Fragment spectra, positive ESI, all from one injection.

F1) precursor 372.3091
++++ (above 50% of base peak): 67.055	81.070 [C6H9+]	95.086 [C7H11+]	109.101 [C8H13+]	245.226 [C18H29+]	263.236 [C18H31O+]
+++ (15-50%): 121.101 [C9H13+]	123.117 [C9H15+]	133.101 [C10H13+]	149.132 [C11H17+]	161.132 [C12H17+]	163.148 [C12H19+]	175.148 [C13H19+]	337.272
-> C21H38O4, seen as [M+NH4]+: MG 18:2. Class: monoacylglycerol. Eluted at 642 s.

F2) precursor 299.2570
++++ (above 50% of base peak): 81.070 [C6H9+]	83.086 [C6H11+]	95.086 [C7H11+]	109.101 [C8H13+]	253.194
+++ (15-50%): 57.071 [C4H9+]	67.055 [C5H7+]	69.070 [C5H9+]	71.086 [C5H11+]	97.102 [C7H13+]	123.117 [C9H15+]	133.101 [C10H13+]	147.117 [C11H15+]	245.227 [C18H29+]
-> Ion formula C18H35O3+; adduct and structure open. Class: Fatty Acyls. Confidence 1.00. Eluted at 644 s.

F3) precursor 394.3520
++++ (above 50% of base peak): 89.060	133.086	195.123 [C8H19O5+]
+++ (15-50%): 57.071 [C4H9+]	71.086 [C5H11+]
++ (4-15%): 85.102 [C6H13+]	109.101 [C8H13+]	119.890	177.112	205.257	244.128	352.198
-> C21H48NO5+; most likely C21H44O5 as [M+NH4]+. No structure assigned. Class: Organooxygen compounds. Confidence 0.96. Eluted at 621 s.
Candidates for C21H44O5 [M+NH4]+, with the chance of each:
0.30 2-[2-[2-(2-tridecoxyethoxy)ethoxy]ethoxy]ethanol, CCCCCCCCCCCCCOCCOCCOCCOCCO
0.05 2-[2-[2-[2-(11-methyldodecoxy)ethoxy]ethoxy]ethoxy]ethanol, CC(C)CCCCCCCCCCOCCOCCOCCOCCO
0.65 something else

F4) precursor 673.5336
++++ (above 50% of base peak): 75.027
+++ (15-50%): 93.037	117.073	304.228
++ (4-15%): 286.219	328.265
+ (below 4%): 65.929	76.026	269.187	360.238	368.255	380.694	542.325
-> No annotation. Eluted at 629 s.

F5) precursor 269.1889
++++ (above 50% of base peak): 213.127 [C15H17O+]	227.142 [C16H19O+]	269.189 [C19H25O+ precursor]
+++ (15-50%): 57.070 [C4H9+]	71.086 [C5H11+]	89.060	95.086 [C7H11+]	171.080 [C12H11O+]	187.112 [C13H15O+]	199.111 [C14H15O+]	226.132	229.216
++ (4-15%): 69.070 [C5H9+]	81.070 [C6H9+]
-> Ion formula C19H25O+; adduct and structure open. Confidence 1.00. Eluted at 620 s.

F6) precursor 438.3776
++++ (above 50% of base peak): 89.060	133.086
+++ (15-50%): 57.070 [C4H9+]	71.086 [C5H11+]	239.148 [C10H23O6+]
++ (4-15%): 195.122 [C8H19O5+]	203.241	383.197
+ (below 4%): 69.071	85.102	96.031	119.030
-> C23H52NO6+; most likely C23H48O6 as [M+NH4]+. No structure assigned. Class: Organooxygen compounds. Confidence 0.96. Eluted at 623 s.
Candidates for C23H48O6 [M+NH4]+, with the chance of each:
0.30 2-[2-[2-[2-(2-tridecoxyethoxy)ethoxy]ethoxy]ethoxy]ethanol, CCCCCCCCCCCCCOCCOCCOCCOCCOCCO
0.70 something else

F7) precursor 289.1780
++++ (above 50% of base peak): 147.080 [C10H11O+]
+++ (15-50%): 125.096 [C8H13O+]	274.046
++ (4-15%): 69.070 [C5H9+]	81.070 [C6H9+]	119.085 [C9H11+]	148.084
+ (below 4%): 95.086	97.102	107.086	111.117	112.120	253.197	272.733
-> Ion formula C18H25O3+; adduct and structure open. Confidence 0.99. Eluted at 621 s.

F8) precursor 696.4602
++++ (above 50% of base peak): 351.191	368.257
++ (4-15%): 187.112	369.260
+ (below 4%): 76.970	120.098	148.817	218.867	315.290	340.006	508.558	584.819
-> No confident match or formula. Eluted at 618 s.

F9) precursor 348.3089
++++ (above 50% of base peak): 95.086 [C7H11+]	313.272 [C19H37O3+]
+++ (15-50%): 57.071	67.055	69.070	71.086 [C5H11+]	81.070 [C6H9+]	83.086 [C6H11+]	85.102 [C6H13+]	97.101 [C7H13+]	109.101 [C8H13+]	123.117 [C9H15+]	257.247 [C16H33O2+]
++ (4-15%): 314.276
-> Level 3: C19H38O4 | [M+NH4]+ | MG 16:0 or isomer. (monoacylglycerol). Eluted at 671 s.

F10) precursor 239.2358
++++ (above 50% of base peak): 57.071 [C4H9+]	81.070 [C6H9+]	95.086 [C7H11+]
+++ (15-50%): 67.055 [C5H7+]	69.070 [C5H9+]	71.086 [C5H11+]	83.086 [C6H11+]	85.101 [C6H13+]	109.101 [C8H13+]
++ (4-15%): 55.055 [C4H7+]	97.101 [C7H13+]	105.034	123.117 [C9H15+]	163.075
-> Ion formula C16H31O+; adduct and structure open. Class: Fatty Acyls. Confidence 1.00. Eluted at 675 s.

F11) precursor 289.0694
++++ (above 50% of base peak): 289.070 [C15H13O6+ precursor]
+++ (15-50%): 274.046 [C14H10O6+•]
+ (below 4%): 117.073	133.065 [C9H9O+]	133.101	155.085	159.117	173.132	191.179	197.132	253.194	263.236	275.049	286.218
-> C15H13O6+; most likely C15H12O6 as [M+H]+. No structure assigned. Class: Benzopyrans. Confidence 0.99. Eluted at 646 s.

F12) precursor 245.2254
++++ (above 50% of base peak): 245.225 [C18H29+ precursor]
+++ (15-50%): 95.086 [C7H11+]	121.101 [C9H13+]	147.117 [C11H15+]	161.132 [C12H17+]	163.148 [C12H19+]	175.148 [C13H19+]
++ (4-15%): 67.055 [C5H7+]	79.055 [C6H7+]	81.070 [C6H9+]	107.085 [C8H11+]	133.101 [C10H13+]	135.116 [C10H15+]	149.132 [C11H17+]
-> Ion formula C18H29+; adduct and structure open. Confidence 1.00. Eluted at 643 s.

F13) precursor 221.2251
++++ (above 50% of base peak): 67.055 [C5H7+]	81.070 [C6H9+]	95.086 [C7H11+]
+++ (15-50%): 109.101 [C8H13+]
++ (4-15%): 69.070 [C5H9+]	83.086 [C6H11+]	97.102 [C7H13+]	123.117 [C9H15+]	221.226 [C16H29+ precursor]
+ (below 4%): 55.055	66.984	89.109	104.107	136.837
-> Ion formula C16H29+; adduct and structure open. Confidence 1.00. Eluted at 676 s.

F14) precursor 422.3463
++++ (above 50% of base peak): 313.273 [C19H37O3+]
+++ (15-50%): 57.034 [C3H5O+]	75.044 [C3H7O2+]	81.070 [C6H9+]	95.086 [C7H11+]	109.101 [C8H13+]
++ (4-15%): 57.071 [C4H9+]	71.086 [C5H11+]	83.086 [C6H11+]	85.101 [C6H13+]	123.117 [C9H15+]	131.070 [C6H11O3+]	314.276	387.309 [C22H43O5+]
-> C22H48NO6+; most likely C22H44O6 as [M+NH4]+. No structure assigned. Class: Glycerolipids. Confidence 0.99. Eluted at 637 s.
Candidates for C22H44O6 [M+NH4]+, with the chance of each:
0.42 [3-(2,3-dihydroxypropoxy)-2-hydroxypropyl] hexadecanoate, CCCCCCCCCCCCCCCC(=O)OCC(O)COCC(O)CO
0.05 CC(C)CCCCCCCCCCCCC(=O)OCC(O)COCC(O)CO
0.05 CCCCCCCCCCCCCCCC(=O)OC(CO)COCC(O)CO (in silico)
0.04 [2-(2,3-dihydroxypropoxy)-3-hydroxypropyl] hexadecanoate, CCCCCCCCCCCCCCCC(=O)OCC(CO)OCC(O)CO
0.44 something else

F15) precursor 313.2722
++++ (above 50% of base peak): 57.071 [C4H9+]	95.086 [C7H11+]	313.272 [C19H37O3+ precursor]
+++ (15-50%): 57.034 [C3H5O+]	67.055 [C5H7+]	69.071 [C5H9+]	71.086 [C5H11+]	81.070 [C6H9+]	83.086 [C6H11+]	85.102 [C6H13+]	97.101 [C7H13+]	109.101 [C8H13+]
++ (4-15%): 91.055 [C7H7+]	257.246 [C16H33O2+]
-> Ion formula C19H37O3+; adduct and structure open. Class: Glycerolipids. Confidence 1.00. Eluted at 672 s.

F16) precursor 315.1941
++++ (above 50% of base peak): 187.111 [C13H15O+]
+++ (15-50%): 315.195 [C20H27O3+ precursor]
++ (4-15%): 69.070	81.070	91.054	92.058	95.086	109.101	149.023	188.115	199.112 [C14H15O+]	227.144 [C16H19O+]	255.211	269.189 [C19H25O+]
-> Tentative: 1,4a-dimethyl-9-oxo-7-propan-2-yl-3,4,10,10a-tetrahydro-2H-phenanthrene-1-carboxylic acid (C20H26O3, [M+H]+), CC(C)c1ccc2c(c1)C(=O)CC1C(C)(C(=O)O)CCCC21C, or a close isomer. Class: Lipids and lipid-like molecules / Prenol lipids. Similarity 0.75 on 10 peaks. Eluted at 637 s.

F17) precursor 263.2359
++++ (above 50% of base peak): 67.055 [C5H7+]	81.070 [C6H9+]	95.086 [C7H11+]	109.101 [C8H13+]	263.236 [C18H31O+ precursor]
+++ (15-50%): 93.070 [C7H9+]	107.086 [C8H11+]	121.101 [C9H13+]	123.117 [C9H15+]	133.101 [C10H13+]	135.117 [C10H15+]	149.132 [C11H17+]	161.132 [C12H17+]	245.226 [C18H29+]
-> Ion formula C18H31O+; adduct and structure open. Class: Fatty Acyls. Confidence 1.00. Eluted at 642 s.

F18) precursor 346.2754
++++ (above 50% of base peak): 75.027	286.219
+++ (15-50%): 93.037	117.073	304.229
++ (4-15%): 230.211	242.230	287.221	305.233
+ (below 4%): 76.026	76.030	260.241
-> Not annotated. Eluted at 651 s.

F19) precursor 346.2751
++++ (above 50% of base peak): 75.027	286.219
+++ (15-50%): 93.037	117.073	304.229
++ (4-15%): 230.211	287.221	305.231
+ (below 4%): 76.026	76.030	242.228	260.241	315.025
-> Unassigned. Eluted at 662 s.

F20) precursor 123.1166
++++ (above 50% of base peak): 81.070 [C6H9+]	123.117 [C9H15+ precursor]
+++ (15-50%): 67.055 [C5H7+]	79.054 [C6H7+]	96.045
++ (4-15%): 80.050	90.009	95.050	95.085 [C7H11+]	112.039
-> Ion formula C9H15+; adduct and structure open. Possibly formed in the source. Confidence 1.00. Eluted at 623 s.

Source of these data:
Listed for the study as a whole: Bacteria, Fungi
MS platform: Q Exactive Plus
Material: building material coupon swab
Setting: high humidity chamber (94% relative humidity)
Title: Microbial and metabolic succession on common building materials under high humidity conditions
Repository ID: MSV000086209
